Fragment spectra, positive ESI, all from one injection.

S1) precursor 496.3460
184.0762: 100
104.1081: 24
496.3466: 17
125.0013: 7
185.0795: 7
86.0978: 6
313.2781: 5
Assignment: The ion is C24H51NO7P+. Likely class: Glycerophospholipids. Estimated probability 0.99. It comes off at 6.5 min.
Fragment ions: 86.0978: C5H12N+ | 104.1081: C5H14NO+ | 125.0013: C2H6O4P+ | 184.0762: C12H10NO+

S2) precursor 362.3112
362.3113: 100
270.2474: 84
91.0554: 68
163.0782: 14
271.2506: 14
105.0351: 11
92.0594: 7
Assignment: No confident match or formula. It comes off at 5.2 min.

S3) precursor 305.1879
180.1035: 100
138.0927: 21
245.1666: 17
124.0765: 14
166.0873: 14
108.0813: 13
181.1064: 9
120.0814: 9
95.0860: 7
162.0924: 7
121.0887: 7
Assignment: The ion is C17H25N2O3+. Estimated probability 0.98. It comes off at 3.6 min.
Fragment ions: 95.0860: C7H11+ | 108.0813: C7H10N+ | 120.0814: C8H10N+ | 124.0765: C7H10NO+ | 138.0927: C8H12NO+ | 162.0924: C10H12NO+ | 166.0873: C9H12NO2+ | 180.1035: C10H14NO2+ | 245.1666: C15H21N2O+

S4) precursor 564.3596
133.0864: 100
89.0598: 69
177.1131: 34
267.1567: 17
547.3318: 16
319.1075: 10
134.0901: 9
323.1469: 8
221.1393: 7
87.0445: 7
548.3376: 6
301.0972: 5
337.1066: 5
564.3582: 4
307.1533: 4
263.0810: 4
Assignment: C24H50O13, [M+NH4]+: dodecaethylene glycol or an isomer (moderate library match). OCCOCCOCCOCCOCCOCCOCCOCCOCCOCCOCCOCCO. Belongs to Organic oxygen compounds > Organooxygen compounds. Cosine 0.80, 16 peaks. It comes off at 3.3 min.
Fragment ions: 87.0445: C4H7O2+ | 89.0598: C4H9O2+ | 133.0864: C6H13O3+ | 177.1131: C8H17O4+ | 221.1393: C10H21O5+ | 547.3318: C24H51O13+ | 564.3582: precursor

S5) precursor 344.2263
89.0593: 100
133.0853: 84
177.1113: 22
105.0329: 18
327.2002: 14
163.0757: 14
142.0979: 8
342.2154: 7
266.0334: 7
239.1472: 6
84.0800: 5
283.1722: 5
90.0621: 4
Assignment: Best structure, with high confidence: heptaethylene glycol, OCCOCCOCCOCCOCCOCCOCCO (C14H30O8, [M+NH4]+). Likely class: Organooxygen compounds. Estimated probability 0.92. It comes off at 2.6 min.
Candidates for C14H30O8 [M+NH4]+, with the chance of each: 92% heptaethylene glycol, OCCOCCOCCOCCOCCOCCOCCO | 8% not listed
Fragment ions: 89.0593: C4H9O2+ (piece *CCOCCO) | 105.0329: C7H5O+ | 133.0853: C6H13O3+ (piece *CCOCCOCCO) | 163.0757: C10H11O2+ | 177.1113: C8H17O4+ (piece *CCOCCOCCOCCO) | 239.1472: C10H23O6+ (piece *OCCOCCOCCOCCOCCO) | 283.1722: C12H27O7+ (piece *OCCOCCOCCOCCOCCOCCO) | 327.2002: C14H31O8+

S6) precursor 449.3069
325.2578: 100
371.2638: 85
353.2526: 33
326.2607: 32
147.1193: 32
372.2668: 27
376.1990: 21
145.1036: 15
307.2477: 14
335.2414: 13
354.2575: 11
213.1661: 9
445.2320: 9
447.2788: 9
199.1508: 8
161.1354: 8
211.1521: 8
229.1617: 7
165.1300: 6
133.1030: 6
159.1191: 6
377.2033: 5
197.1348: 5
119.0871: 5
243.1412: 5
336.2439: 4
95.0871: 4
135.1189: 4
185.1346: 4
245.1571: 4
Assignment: No confident match or formula. It comes off at 5.7 min.

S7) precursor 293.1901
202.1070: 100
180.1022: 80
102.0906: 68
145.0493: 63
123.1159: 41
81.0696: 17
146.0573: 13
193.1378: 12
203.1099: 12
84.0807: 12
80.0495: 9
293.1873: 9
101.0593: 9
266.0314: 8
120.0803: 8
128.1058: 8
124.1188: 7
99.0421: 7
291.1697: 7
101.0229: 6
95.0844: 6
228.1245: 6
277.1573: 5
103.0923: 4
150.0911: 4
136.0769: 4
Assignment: Unknown. It comes off at 2.6 min.

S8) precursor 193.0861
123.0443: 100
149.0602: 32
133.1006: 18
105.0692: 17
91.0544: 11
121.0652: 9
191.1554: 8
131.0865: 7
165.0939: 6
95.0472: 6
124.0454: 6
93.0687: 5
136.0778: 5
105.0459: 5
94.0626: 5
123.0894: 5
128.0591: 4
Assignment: The ion is C11H13O3+. Estimated probability 1.00. It comes off at 3.1 min.
Fragment ions: 91.0544: C7H7+ | 93.0687: C7H9+ | 105.0692: C8H9+ | 121.0652: C8H9O+ | 123.0443: C7H7O2+ | 131.0865: C10H11+ | 149.0602: C9H9O2+

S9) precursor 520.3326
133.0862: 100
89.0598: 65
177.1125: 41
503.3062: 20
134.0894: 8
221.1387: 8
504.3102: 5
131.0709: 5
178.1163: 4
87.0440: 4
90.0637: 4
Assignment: undecaethylene glycol, C22H46O12, [M+NH4]+, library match (level 2). SMILES OCCOCCOCCOCCOCCOCCOCCOCCOCCOCCOCCO. Compound class: Organic oxygen compounds > Organooxygen compounds. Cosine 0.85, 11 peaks. It comes off at 3.2 min.
Fragment ions: 87.0440: C4H7O2+ | 89.0598: C4H9O2+ (piece *CCOCCO) | 131.0709: C6H11O3+ | 133.0862: C6H13O3+ (piece *CCOCCOCCO) | 177.1125: C8H17O4+ (piece *CCOCCOCCOCCO) | 221.1387: C10H21O5+ (piece *CCOCCOCCOCCOCCO) | 503.3062: C22H47O12+

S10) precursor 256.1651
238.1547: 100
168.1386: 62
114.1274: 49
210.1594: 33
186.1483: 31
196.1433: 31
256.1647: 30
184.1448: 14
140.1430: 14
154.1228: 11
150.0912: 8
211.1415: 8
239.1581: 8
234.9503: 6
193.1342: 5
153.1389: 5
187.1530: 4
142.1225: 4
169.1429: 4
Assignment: Ion C12H22N3O3+, likely [M+H]+ of C12H21N3O3; structure open. Likely class: Carboxylic acids and derivatives. Estimated probability 0.92. It comes off at 2.9 min.
Fragment ions: 114.1274: C7H16N+ | 140.1430: C9H18N+ | 142.1225: C8H16NO+ | 150.0912: C9H12NO+ | 153.1389: C9H17N2+ | 154.1228: C9H16NO+ | 168.1386: C10H18NO+ | 184.1448: C9H18N3O+ | 186.1483: C10H20NO2+ | 193.1342: C11H17N2O+ | 196.1433: C10H18N3O+ | 210.1594: C11H20N3O+ | 238.1547: C12H20N3O2+ | 256.1647: precursor

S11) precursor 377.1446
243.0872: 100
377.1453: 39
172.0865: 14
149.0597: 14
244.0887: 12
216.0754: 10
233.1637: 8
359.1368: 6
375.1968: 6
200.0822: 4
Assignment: C17H20N4O6, [M+H]+: Riboflavin or an isomer (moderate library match). Cc1cc2nc3c(=O)[nH]c(=O)nc-3n(CC(O)C(O)C(O)CO)c2cc1C. Compound class: Organoheterocyclic compounds / Pteridines and derivatives. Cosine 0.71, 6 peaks. It comes off at 2.8 min.
Fragment ions: 172.0865: C10H10N3+ | 200.0822: C11H10N3O+ | 359.1368: C17H19N4O5+ | 377.1453: precursor

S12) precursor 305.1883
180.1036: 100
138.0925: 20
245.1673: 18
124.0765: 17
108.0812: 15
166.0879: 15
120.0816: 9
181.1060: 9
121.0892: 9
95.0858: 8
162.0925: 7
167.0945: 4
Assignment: The ion is C17H25N2O3+. Estimated probability 0.98. It comes off at 3.6 min.
Fragment ions: 95.0858: C7H11+ | 108.0812: C7H10N+ | 120.0816: C8H10N+ | 124.0765: C7H10NO+ | 138.0925: C8H12NO+ | 162.0925: C10H12NO+ | 166.0879: C9H12NO2+ | 180.1036: C10H14NO2+ | 245.1673: C15H21N2O+

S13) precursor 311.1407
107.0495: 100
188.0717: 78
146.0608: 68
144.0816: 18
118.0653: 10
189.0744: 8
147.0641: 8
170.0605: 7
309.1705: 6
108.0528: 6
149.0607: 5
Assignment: Ion C18H19N2O3+, likely [M+H]+ of C18H18N2O3; structure open. Estimated probability 0.98. It comes off at 3.5 min.
Candidates for C18H18N2O3 [M+H]+, with the chance of each: 30% O=C(O)C(Cc1c[nH]c2ccccc12)NCc1ccc(O)cc1 | 70% not listed
Fragment ions: 107.0495: C7H7O+ | 118.0653: C8H8N+ | 144.0816: C10H10N+ | 146.0608: C9H8NO+ | 149.0607: C9H9O2+ | 170.0605: C11H8NO+ | 188.0717: C11H10NO2+

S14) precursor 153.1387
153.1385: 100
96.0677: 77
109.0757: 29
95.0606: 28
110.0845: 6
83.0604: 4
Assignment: The ion is C9H17N2+. Likely class: Azoles. Estimated probability 1.00. It comes off at 3.0 min.
Fragment ions: 83.0604: C4H7N2+ | 95.0606: C5H7N2+ | 109.0757: C6H9N2+ | 153.1385: precursor

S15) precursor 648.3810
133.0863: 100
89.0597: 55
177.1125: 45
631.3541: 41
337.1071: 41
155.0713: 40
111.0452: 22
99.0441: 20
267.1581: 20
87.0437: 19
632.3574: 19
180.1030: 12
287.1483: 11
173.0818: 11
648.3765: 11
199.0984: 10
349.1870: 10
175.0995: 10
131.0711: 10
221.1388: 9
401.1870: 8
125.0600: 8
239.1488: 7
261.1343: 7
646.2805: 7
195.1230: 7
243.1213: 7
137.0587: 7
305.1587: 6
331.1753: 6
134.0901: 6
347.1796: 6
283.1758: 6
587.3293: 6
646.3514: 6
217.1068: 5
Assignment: Ion C28H58NO15+, likely [M+NH4]+ of C28H54O15; structure open. Estimated probability 0.91. It comes off at 3.4 min.
Candidates for C28H54O15 [M+NH4]+, with the chance of each: 8% OCCOCCOCCOCCOCCOCCOC1COC2C(OCCOCCOCCOCCOCCO)COC12 (in silico) | 5% O=C(O)CCCCC(=O)OCCOCCOCCOCCOCCOCCOCCOCCOCCOCCOCCO | 87% not listed
Fragment ions: 87.0437: C4H7O2+ | 89.0597: C4H9O2+ | 99.0441: C5H7O2+ | 111.0452: C6H7O2+ | 125.0600: C7H9O2+ | 131.0711: C6H11O3+ | 133.0863: C6H13O3+ | 137.0587: C8H9O2+ | 155.0713: C8H11O3+ | 173.0818: C8H13O4+ | 177.1125: C8H17O4+ | 180.1030: C10H14NO2+ | 195.1230: C8H19O5+ | 217.1068: C10H17O5+ | 221.1388: C10H21O5+ | 239.1488: C10H23O6+ | 243.1213: C12H19O5+ | 261.1343: C12H21O6+ | 267.1581: C15H23O4+ | 283.1758: C12H27O7+ | 287.1483: C14H23O6+ | 305.1587: C14H25O7+ | 331.1753: C16H27O7+ | 337.1071: C20H17O5+ | 347.1796: C27H23+ | 349.1870: C16H29O8+ | 587.3293: C26H51O14+ | 631.3541: C28H55O15+ | 648.3765: precursor

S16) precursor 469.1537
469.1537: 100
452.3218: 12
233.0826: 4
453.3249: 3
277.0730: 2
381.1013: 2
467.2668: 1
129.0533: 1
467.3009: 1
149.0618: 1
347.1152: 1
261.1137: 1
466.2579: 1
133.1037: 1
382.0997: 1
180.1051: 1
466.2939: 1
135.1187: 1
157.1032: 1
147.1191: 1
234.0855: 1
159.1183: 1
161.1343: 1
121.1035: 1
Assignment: Unassigned. It comes off at 5.1 min.

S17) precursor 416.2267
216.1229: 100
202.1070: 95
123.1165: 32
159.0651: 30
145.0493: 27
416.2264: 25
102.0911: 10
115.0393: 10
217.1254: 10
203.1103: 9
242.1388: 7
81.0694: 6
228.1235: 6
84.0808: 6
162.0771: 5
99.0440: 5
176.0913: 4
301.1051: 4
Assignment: Ion C20H34NO8+, likely [M+H]+ of C20H33NO8; structure open. Estimated probability 0.96. It comes off at 2.9 min.
Candidates for C20H33NO8 [M+H]+, with the chance of each: 17% COC(=O)CCC(=O)OCCN1C(C)(C)CC(OC(=O)CCC(=O)O)CC1(C)C (in silico) | 83% not listed
Fragment ions: 81.0694: C6H9+ | 84.0808: C5H10N+ | 99.0440: C5H7O2+ | 102.0911: C5H12NO+ | 115.0393: C5H7O3+ | 123.1165: C9H15+ | 145.0493: C6H9O4+ | 159.0651: C7H11O4+ | 162.0771: C6H12NO4+ | 176.0913: C7H14NO4+ | 202.1070: C9H16NO4+ | 216.1229: C10H18NO4+ | 228.1235: C11H18NO4+ | 242.1388: C12H20NO4+ | 416.2264: precursor

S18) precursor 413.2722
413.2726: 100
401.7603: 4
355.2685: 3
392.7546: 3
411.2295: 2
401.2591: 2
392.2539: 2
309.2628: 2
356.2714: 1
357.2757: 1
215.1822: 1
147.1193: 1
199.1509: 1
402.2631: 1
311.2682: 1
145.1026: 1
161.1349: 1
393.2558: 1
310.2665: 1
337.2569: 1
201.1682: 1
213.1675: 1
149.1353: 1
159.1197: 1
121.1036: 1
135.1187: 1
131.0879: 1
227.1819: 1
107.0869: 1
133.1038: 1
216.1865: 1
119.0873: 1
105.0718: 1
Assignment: Not annotated. It comes off at 5.6 min.

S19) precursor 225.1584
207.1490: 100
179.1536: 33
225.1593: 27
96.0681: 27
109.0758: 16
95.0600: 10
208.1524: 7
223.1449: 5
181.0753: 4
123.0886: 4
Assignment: Ion C12H21N2O2+, likely [M+H]+ of C12H20N2O2; structure open. Likely class: Fatty Acyls. Estimated probability 0.98. It comes off at 2.7 min.
Candidates for C12H20N2O2 [M+H]+, with the chance of each: 50% 8-(1-methylimidazol-2-yl)octanoic acid, Cn1ccnc1CCCCCCCC(=O)O | 50% not listed
Fragment ions: 95.0600: C5H7N2+ | 109.0758: C6H9N2+ | 179.1536: C11H19N2+ | 207.1490: C12H19N2O+ | 225.1593: precursor

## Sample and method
Organism or sample type: Homo sapiens
MS platform: impact
Sample: extract: methanol-water (1:1); material: feces; method: C18 reverse phase, positive ESI, Bruker Maxis Impact; clinical group: type 1 diabetes
Project: SEED Grants - - Fecal
